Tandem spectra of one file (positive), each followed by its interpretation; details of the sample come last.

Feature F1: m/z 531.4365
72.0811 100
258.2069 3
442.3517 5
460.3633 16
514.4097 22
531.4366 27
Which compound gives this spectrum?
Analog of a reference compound (CCCCCCCCCCCCCCCCCCC(=O)NCCCCN); mass difference +162.0528, +C6H10O5. 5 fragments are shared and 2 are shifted. Likely C29H58N2O6, observed as [M+H]+. The formula is firmer than the structure. Eluted at 242 s.
Fragment ions: m/z 72.0811 C4H10N+; m/z 460.3633 C25H50NO6+; m/z 514.4097 C29H56NO6+; m/z 531.4366 C29H59N2O6+ precursor

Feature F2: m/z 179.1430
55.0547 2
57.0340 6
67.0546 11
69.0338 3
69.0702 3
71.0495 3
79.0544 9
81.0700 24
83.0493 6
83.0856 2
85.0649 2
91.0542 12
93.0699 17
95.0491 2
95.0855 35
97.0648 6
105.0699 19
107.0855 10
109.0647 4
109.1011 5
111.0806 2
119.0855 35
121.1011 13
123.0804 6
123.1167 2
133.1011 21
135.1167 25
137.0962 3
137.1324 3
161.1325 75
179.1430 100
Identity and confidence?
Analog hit: 10-Hydroxydecanoic acid | O=C(O)CCCCCCCCCO | [M+H-2H2O]+ | delta +26.0157 | +C2H2. 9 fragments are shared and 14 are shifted. That gives C12H19O+. Reads as C2H2 more (two carbons and a double bond). The formula is firmer than the structure. Eluted at 242 s.
Fragment ions: m/z 55.0547 C4H7+; m/z 57.0340 C3H5O+; m/z 67.0546 C5H7+; m/z 69.0338 C4H5O+; m/z 69.0702 C5H9+; m/z 71.0495 C4H7O+; m/z 79.0544 C6H7+; m/z 81.0700 C6H9+; m/z 83.0493 C5H7O+; m/z 83.0856 C6H11+; m/z 85.0649 C5H9O+; m/z 91.0542 C7H7+; m/z 93.0699 C7H9+; m/z 95.0491 C6H7O+; m/z 95.0855 C7H11+; m/z 97.0648 C6H9O+; m/z 105.0699 C8H9+; m/z 107.0855 C8H11+; m/z 109.0647 C7H9O+; m/z 109.1011 C8H13+; m/z 111.0806 C7H11O+; m/z 119.0855 C9H11+; m/z 123.0804 C8H11O+; m/z 137.0962 C9H13O+; m/z 137.1324 C10H17+; m/z 161.1325 C12H17+; m/z 179.1430 C12H19O+ precursor

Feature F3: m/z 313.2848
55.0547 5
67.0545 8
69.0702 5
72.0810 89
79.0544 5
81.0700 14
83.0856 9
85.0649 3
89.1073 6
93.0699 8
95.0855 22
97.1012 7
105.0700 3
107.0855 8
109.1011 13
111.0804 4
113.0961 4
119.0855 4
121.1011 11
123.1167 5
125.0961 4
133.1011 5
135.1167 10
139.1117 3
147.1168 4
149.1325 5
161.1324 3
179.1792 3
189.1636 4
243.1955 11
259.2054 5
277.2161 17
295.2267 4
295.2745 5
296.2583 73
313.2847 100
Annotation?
Ion C18H37N2O2+, likely [M+H]+ of C18H36N2O2; structure open. Eluted at 248 s.
Ranked candidates for C18H36N2O2 [M+H]+: CCCCC(=O)CCCCCCCCC(=O)NCCCCN (in silico) (0.10); CCC(=O)CCCCCCCCCCC(=O)NCCCCN (in silico) (0.03); other (0.87)
Fragment ions: m/z 55.0547 C4H7+; m/z 67.0545 C5H7+; m/z 69.0702 C5H9+; m/z 72.0810 C4H10N+; m/z 79.0544 C6H7+; m/z 81.0700 C6H9+; m/z 83.0856 C6H11+; m/z 89.1073 C4H13N2+; m/z 93.0699 C7H9+; m/z 95.0855 C7H11+; m/z 97.1012 C7H13+; m/z 107.0855 C8H11+; m/z 109.1011 C8H13+; m/z 111.0804 C7H11O+; m/z 113.0961 C7H13O+; m/z 119.0855 C9H11+; m/z 125.0961 C8H13O+; m/z 147.1168 C11H15+; m/z 149.1325 C11H17+; m/z 295.2745 C18H35N2O+; m/z 296.2583 C18H34NO2+; m/z 313.2847 C18H37N2O2+ precursor

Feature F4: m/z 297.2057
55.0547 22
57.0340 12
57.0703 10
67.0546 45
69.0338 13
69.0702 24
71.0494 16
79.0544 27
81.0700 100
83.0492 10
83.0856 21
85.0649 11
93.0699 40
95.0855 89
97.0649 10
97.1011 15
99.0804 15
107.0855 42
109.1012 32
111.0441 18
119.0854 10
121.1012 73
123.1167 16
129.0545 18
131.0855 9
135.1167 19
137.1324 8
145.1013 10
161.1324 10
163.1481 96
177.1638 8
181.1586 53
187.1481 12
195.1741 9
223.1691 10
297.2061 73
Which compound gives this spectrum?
Composition C17H29O4+; not identified further. Eluted at 251 s.
Fragment ions: m/z 55.0547 C4H7+; m/z 57.0340 C3H5O+; m/z 57.0703 C4H9+; m/z 67.0546 C5H7+; m/z 69.0338 C4H5O+; m/z 69.0702 C5H9+; m/z 71.0494 C4H7O+; m/z 79.0544 C6H7+; m/z 81.0700 C6H9+; m/z 83.0492 C5H7O+; m/z 83.0856 C6H11+; m/z 85.0649 C5H9O+; m/z 93.0699 C7H9+; m/z 95.0855 C7H11+; m/z 97.0649 C6H9O+; m/z 97.1011 C7H13+; m/z 99.0804 C6H11O+; m/z 107.0855 C8H11+; m/z 109.1012 C8H13+; m/z 111.0441 C6H7O2+; m/z 119.0854 C9H11+; m/z 129.0545 C6H9O3+; m/z 131.0855 C10H11+; m/z 137.1324 C10H17+; m/z 145.1013 C11H13+; m/z 161.1324 C12H17+; m/z 163.1481 C12H19+; m/z 177.1638 C13H21+; m/z 181.1586 C12H21O+; m/z 187.1481 C14H19+; m/z 195.1741 C13H23O+; m/z 223.1691 C14H23O2+; m/z 297.2061 C17H29O4+ precursor

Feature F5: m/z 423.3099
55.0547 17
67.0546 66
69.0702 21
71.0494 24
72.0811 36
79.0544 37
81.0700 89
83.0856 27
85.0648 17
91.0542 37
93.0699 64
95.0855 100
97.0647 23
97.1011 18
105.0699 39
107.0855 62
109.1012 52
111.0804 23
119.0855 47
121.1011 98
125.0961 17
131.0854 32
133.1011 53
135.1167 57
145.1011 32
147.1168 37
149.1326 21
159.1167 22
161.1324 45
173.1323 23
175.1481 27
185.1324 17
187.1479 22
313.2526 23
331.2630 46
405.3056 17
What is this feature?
Composition C25H43O5+; not identified further. Eluted at 251 s.
Fragment ions: m/z 55.0547 C4H7+; m/z 67.0546 C5H7+; m/z 69.0702 C5H9+; m/z 71.0494 C4H7O+; m/z 79.0544 C6H7+; m/z 81.0700 C6H9+; m/z 83.0856 C6H11+; m/z 85.0648 C5H9O+; m/z 91.0542 C7H7+; m/z 93.0699 C7H9+; m/z 95.0855 C7H11+; m/z 97.0647 C6H9O+; m/z 97.1011 C7H13+; m/z 105.0699 C8H9+; m/z 107.0855 C8H11+; m/z 109.1012 C8H13+; m/z 111.0804 C7H11O+; m/z 119.0855 C9H11+; m/z 125.0961 C8H13O+; m/z 131.0854 C10H11+; m/z 145.1011 C11H13+; m/z 147.1168 C11H15+; m/z 149.1326 C11H17+; m/z 159.1167 C12H15+; m/z 161.1324 C12H17+; m/z 173.1323 C13H17+; m/z 175.1481 C13H19+; m/z 185.1324 C14H17+; m/z 187.1479 C14H19+; m/z 313.2526 C22H33O+; m/z 331.2630 C22H35O2+

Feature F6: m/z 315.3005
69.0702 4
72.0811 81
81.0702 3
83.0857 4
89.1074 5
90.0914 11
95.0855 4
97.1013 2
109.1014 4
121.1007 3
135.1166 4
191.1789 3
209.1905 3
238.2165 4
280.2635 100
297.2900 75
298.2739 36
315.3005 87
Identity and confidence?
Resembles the [M+H]+ spectrum of 3-hydroxytetradecanoyl cadaverine (CCCCCCCCCCCC(O)CC(=O)NCCCCCN, m/z 329.3163); the precursor differs by -CH2. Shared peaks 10, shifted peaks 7. That gives C18H38N2O2 ([M+H]+). Likely change: one CH2 fewer (demethylated form or lower homolog). Treat the relationship as a lead only. Eluted at 246 s.
Fragment ions: m/z 69.0702 C5H9+; m/z 72.0811 C4H10N+; m/z 81.0702 C6H9+; m/z 83.0857 C6H11+; m/z 89.1074 C4H13N2+; m/z 95.0855 C7H11+; m/z 97.1013 C7H13+; m/z 109.1014 C8H13+; m/z 238.2165 C15H28NO+; m/z 280.2635 C18H34NO+; m/z 297.2900 C18H37N2O+; m/z 298.2739 C18H36NO2+; m/z 315.3005 C18H39N2O2+ precursor

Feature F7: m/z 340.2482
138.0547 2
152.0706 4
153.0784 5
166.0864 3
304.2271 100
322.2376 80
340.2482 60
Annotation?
Ion C19H34NO4+, likely [M+H]+ of C19H33NO4; structure open. Eluted at 240 s.
Fragment ions: m/z 304.2271 C19H30NO2+; m/z 322.2376 C19H32NO3+; m/z 340.2482 C19H34NO4+ precursor

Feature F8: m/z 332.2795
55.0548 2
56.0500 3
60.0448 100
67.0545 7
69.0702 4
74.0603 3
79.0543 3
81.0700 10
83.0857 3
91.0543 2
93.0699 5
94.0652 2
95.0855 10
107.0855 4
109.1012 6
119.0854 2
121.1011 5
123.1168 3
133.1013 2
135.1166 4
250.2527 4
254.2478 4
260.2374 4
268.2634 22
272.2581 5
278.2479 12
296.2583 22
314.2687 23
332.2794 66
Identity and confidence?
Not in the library, but it fragments like Cer 20:0;O3 offset by -28.0313 = -C2H4. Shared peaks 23, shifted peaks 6. That gives C18H37NO4 ([M+H]+). Treat the relationship as a lead only. Eluted at 244 s.
Fragment ions: m/z 55.0548 C4H7+; m/z 56.0500 C3H6N+; m/z 60.0448 C2H6NO+; m/z 67.0545 C5H7+; m/z 69.0702 C5H9+; m/z 74.0603 C3H8NO+; m/z 79.0543 C6H7+; m/z 81.0700 C6H9+; m/z 83.0857 C6H11+; m/z 91.0543 C7H7+; m/z 93.0699 C7H9+; m/z 95.0855 C7H11+; m/z 107.0855 C8H11+; m/z 109.1012 C8H13+; m/z 254.2478 C16H32NO+; m/z 272.2581 C16H34NO2+; m/z 278.2479 C18H32NO+; m/z 296.2583 C18H34NO2+; m/z 314.2687 C18H36NO3+; m/z 332.2794 C18H38NO4+ precursor

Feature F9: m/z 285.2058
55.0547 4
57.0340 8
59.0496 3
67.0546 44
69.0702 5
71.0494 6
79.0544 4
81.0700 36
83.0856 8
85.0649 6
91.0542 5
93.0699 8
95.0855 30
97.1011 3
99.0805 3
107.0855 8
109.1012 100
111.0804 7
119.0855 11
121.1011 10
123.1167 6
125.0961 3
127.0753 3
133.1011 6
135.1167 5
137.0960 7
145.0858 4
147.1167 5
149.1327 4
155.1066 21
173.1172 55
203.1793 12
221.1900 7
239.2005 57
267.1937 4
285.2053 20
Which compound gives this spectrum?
Composition C16H29O4+; not identified further. Eluted at 245 s.
Fragment ions: m/z 55.0547 C4H7+; m/z 57.0340 C3H5O+; m/z 67.0546 C5H7+; m/z 69.0702 C5H9+; m/z 71.0494 C4H7O+; m/z 79.0544 C6H7+; m/z 81.0700 C6H9+; m/z 83.0856 C6H11+; m/z 85.0649 C5H9O+; m/z 91.0542 C7H7+; m/z 93.0699 C7H9+; m/z 95.0855 C7H11+; m/z 107.0855 C8H11+; m/z 109.1012 C8H13+; m/z 111.0804 C7H11O+; m/z 119.0855 C9H11+; m/z 137.0960 C9H13O+; m/z 147.1167 C11H15+; m/z 155.1066 C9H15O2+; m/z 173.1172 C9H17O3+; m/z 203.1793 C15H23+; m/z 221.1900 C15H25O+; m/z 239.2005 C15H27O2+; m/z 285.2053 C16H29O4+ precursor

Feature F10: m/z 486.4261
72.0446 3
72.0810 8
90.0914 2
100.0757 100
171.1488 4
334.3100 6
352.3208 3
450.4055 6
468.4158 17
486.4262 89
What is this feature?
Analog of N-acetyl-spermidine-CDCA (CC(=O)NCCCCNCCCNC(=O)CCC(C)C1CCC2C3C(O)CC4CC(O)CCC4(C)C3CCC12C); mass difference -76.0313, -C6H4. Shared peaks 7, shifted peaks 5. Formula C27H55N3O4, [M+H]+. Eluted at 248 s.
Fragment ions: m/z 72.0446 C3H6NO+; m/z 72.0810 C4H10N+; m/z 100.0757 C5H10NO+; m/z 171.1488 C9H19N2O+; m/z 352.3208 C22H42NO2+; m/z 450.4055 C27H52N3O2+; m/z 468.4158 C27H54N3O3+; m/z 486.4262 C27H56N3O4+ precursor

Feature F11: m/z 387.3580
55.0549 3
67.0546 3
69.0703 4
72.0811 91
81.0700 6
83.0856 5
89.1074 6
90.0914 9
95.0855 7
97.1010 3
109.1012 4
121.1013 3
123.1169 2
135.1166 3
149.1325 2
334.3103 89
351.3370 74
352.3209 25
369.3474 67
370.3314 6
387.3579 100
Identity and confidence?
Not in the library, but it fragments like Deoxycholyl putrescine (CC(CCC(=O)NCCCCN)C1CCC2C3CCC4CC(O)CCC4(C)C3CC(O)C12C) offset by -76.0313 = -C6H4. (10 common, 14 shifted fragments) Formula C22H46N2O3, [M+H]+. The link is tentative. Eluted at 246 s.
Fragment ions: m/z 69.0703 C5H9+; m/z 72.0811 C4H10N+; m/z 83.0856 C6H11+; m/z 89.1074 C4H13N2+; m/z 95.0855 C7H11+; m/z 97.1010 C7H13+; m/z 109.1012 C8H13+; m/z 149.1325 C11H17+; m/z 334.3103 C22H40NO+; m/z 351.3370 C22H43N2O+; m/z 352.3209 C22H42NO2+; m/z 369.3474 C22H45N2O2+; m/z 370.3314 C22H44NO3+; m/z 387.3579 C22H47N2O3+ precursor

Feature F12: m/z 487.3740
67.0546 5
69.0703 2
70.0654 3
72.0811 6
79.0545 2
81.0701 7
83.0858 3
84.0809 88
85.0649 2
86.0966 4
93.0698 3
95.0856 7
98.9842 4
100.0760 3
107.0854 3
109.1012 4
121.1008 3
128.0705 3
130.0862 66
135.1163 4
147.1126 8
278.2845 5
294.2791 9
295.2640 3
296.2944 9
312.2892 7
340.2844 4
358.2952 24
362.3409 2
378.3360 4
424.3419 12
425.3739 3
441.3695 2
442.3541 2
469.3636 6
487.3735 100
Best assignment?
Ion C26H51N2O6+, likely [M+H]+ of C26H50N2O6; structure open. Eluted at 252 s.
Ranked candidates for C26H50N2O6 [M+H]+: NCCCCC(NC(CCCCCCCCCCCCCCCCCC(=O)O)C(=O)O)C(=O)O (in silico) (0.19); other (0.81)
Fragment ions: m/z 67.0546 C5H7+; m/z 72.0811 C4H10N+; m/z 81.0701 C6H9+; m/z 84.0809 C5H10N+; m/z 86.0966 C5H12N+; m/z 95.0856 C7H11+; m/z 109.1012 C8H13+; m/z 130.0862 C6H12NO2+; m/z 147.1126 C6H15N2O2+; m/z 278.2845 C19H36N+; m/z 294.2791 C19H36NO+; m/z 296.2944 C19H38NO+; m/z 312.2892 C19H38NO2+; m/z 340.2844 C20H38NO3+; m/z 358.2952 C20H40NO4+; m/z 378.3360 C24H44NO2+; m/z 424.3419 C25H46NO4+; m/z 469.3636 C26H49N2O5+; m/z 487.3735 C26H51N2O6+ precursor

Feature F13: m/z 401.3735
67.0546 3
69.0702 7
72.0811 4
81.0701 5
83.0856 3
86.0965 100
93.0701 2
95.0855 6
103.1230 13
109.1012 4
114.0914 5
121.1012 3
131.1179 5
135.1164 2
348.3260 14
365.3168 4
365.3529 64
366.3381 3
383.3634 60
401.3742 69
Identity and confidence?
Ion C23H49N2O3+, likely [M+H]+ of C23H48N2O3; structure open. Eluted at 252 s.
Ranked candidates for C23H48N2O3 [M+H]+: CCCCCCCCC(O)C(O)CCCCCCCC(=O)NCCCCCN (in silico) (0.12); other (0.88)
Fragment ions: m/z 69.0702 C5H9+; m/z 81.0701 C6H9+; m/z 86.0965 C5H12N+; m/z 95.0855 C7H11+; m/z 103.1230 C5H15N2+; m/z 114.0914 C6H12NO+; m/z 131.1179 C6H15N2O+; m/z 348.3260 C23H42NO+; m/z 365.3529 C23H45N2O+; m/z 383.3634 C23H47N2O2+; m/z 401.3742 C23H49N2O3+ precursor

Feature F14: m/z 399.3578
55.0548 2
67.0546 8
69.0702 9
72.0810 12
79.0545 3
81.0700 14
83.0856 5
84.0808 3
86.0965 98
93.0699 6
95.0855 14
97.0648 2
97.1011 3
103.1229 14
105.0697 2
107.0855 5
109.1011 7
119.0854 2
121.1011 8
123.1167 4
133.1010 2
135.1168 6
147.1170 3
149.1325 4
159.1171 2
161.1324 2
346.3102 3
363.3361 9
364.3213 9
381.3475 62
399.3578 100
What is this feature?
Ion C23H47N2O3+, likely [M+H]+ of C23H46N2O3; structure open. Class: Fatty Acyls. Eluted at 253 s.
Fragment ions: m/z 67.0546 C5H7+; m/z 69.0702 C5H9+; m/z 72.0810 C4H10N+; m/z 81.0700 C6H9+; m/z 83.0856 C6H11+; m/z 86.0965 C5H12N+; m/z 93.0699 C7H9+; m/z 95.0855 C7H11+; m/z 103.1229 C5H15N2+; m/z 107.0855 C8H11+; m/z 109.1011 C8H13+; m/z 149.1325 C11H17+; m/z 363.3361 C23H43N2O+; m/z 364.3213 C23H42NO2+; m/z 381.3475 C23H45N2O2+; m/z 399.3578 C23H47N2O3+ precursor

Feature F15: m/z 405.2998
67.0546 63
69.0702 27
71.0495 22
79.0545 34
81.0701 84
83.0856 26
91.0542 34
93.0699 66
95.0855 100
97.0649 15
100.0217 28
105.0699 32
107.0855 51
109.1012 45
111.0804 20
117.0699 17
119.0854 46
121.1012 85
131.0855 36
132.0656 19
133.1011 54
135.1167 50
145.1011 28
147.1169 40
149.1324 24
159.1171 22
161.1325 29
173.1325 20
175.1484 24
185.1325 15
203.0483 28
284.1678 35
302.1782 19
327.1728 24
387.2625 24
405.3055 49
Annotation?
Composition C25H41O4+; not identified further. Eluted at 252 s.
Fragment ions: m/z 67.0546 C5H7+; m/z 69.0702 C5H9+; m/z 71.0495 C4H7O+; m/z 79.0545 C6H7+; m/z 81.0701 C6H9+; m/z 83.0856 C6H11+; m/z 91.0542 C7H7+; m/z 93.0699 C7H9+; m/z 95.0855 C7H11+; m/z 97.0649 C6H9O+; m/z 105.0699 C8H9+; m/z 107.0855 C8H11+; m/z 109.1012 C8H13+; m/z 111.0804 C7H11O+; m/z 117.0699 C9H9+; m/z 119.0854 C9H11+; m/z 131.0855 C10H11+; m/z 145.1011 C11H13+; m/z 147.1169 C11H15+; m/z 149.1324 C11H17+; m/z 159.1171 C12H15+; m/z 161.1325 C12H17+; m/z 173.1325 C13H17+; m/z 175.1484 C13H19+; m/z 185.1325 C14H17+

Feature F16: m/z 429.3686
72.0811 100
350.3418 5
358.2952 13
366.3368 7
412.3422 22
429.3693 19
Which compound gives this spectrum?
Composition C24H49N2O4+; not identified further. Eluted at 242 s.
Fragment ions: m/z 72.0811 C4H10N+; m/z 350.3418 C23H44NO+; m/z 358.2952 C20H40NO4+; m/z 366.3368 C23H44NO2+; m/z 412.3422 C24H46NO4+; m/z 429.3693 C24H49N2O4+ precursor

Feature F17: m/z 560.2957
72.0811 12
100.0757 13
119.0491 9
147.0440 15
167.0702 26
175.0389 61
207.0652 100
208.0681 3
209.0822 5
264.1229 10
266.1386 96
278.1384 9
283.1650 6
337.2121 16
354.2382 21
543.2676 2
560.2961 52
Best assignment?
Ion C29H42N3O8+, likely [M+H]+ of C29H41N3O8; structure open. Eluted at 246 s.
Ranked candidates for C29H41N3O8 [M+H]+: COc1cc(C=CC(=O)NCCCCNCCCNC(=O)CCc2cc(OC)c(O)c(OC)c2)cc(OC)c1O (in silico) (0.19); other (0.81)
Fragment ions: m/z 72.0811 C4H10N+; m/z 100.0757 C5H10NO+; m/z 119.0491 C8H7O+; m/z 147.0440 C9H7O2+; m/z 167.0702 C9H11O3+; m/z 175.0389 C10H7O3+; m/z 207.0652 C11H11O4+; m/z 264.1229 C14H18NO4+; m/z 266.1386 C14H20NO4+; m/z 278.1384 C15H20NO4+; m/z 283.1650 C14H23N2O4+; m/z 337.2121 C18H29N2O4+; m/z 354.2382 C18H32N3O4+; m/z 560.2961 C29H42N3O8+ precursor

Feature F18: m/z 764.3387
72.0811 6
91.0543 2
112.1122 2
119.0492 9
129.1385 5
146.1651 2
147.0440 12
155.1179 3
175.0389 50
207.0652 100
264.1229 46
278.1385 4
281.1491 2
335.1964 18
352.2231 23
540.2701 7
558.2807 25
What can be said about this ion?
Ion C40H50N3O12+, likely [M+H]+ of C40H49N3O12; structure open. Eluted at 241 s.
Ranked candidates for C40H49N3O12 [M+H]+: COc1cc(C=CC(=O)NCCCCN(CCCNC(=O)C=Cc2cc(OC)c(O)c(OC)c2)C(=O)C=Cc2cc(OC)c(O)c(OC)c2)cc(OC)c1O (in silico) (0.19); other (0.81)
Fragment ions: m/z 72.0811 C4H10N+; m/z 119.0492 C8H7O+; m/z 129.1385 C7H17N2+; m/z 147.0440 C9H7O2+; m/z 175.0389 C10H7O3+; m/z 207.0652 C11H11O4+; m/z 264.1229 C14H18NO4+; m/z 335.1964 C18H27N2O4+; m/z 352.2231 C18H30N3O4+; m/z 540.2701 C29H38N3O7+; m/z 558.2807 C29H40N3O8+

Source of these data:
Source given for the study: environmental samples
Acquired on: Q Exactive
Method: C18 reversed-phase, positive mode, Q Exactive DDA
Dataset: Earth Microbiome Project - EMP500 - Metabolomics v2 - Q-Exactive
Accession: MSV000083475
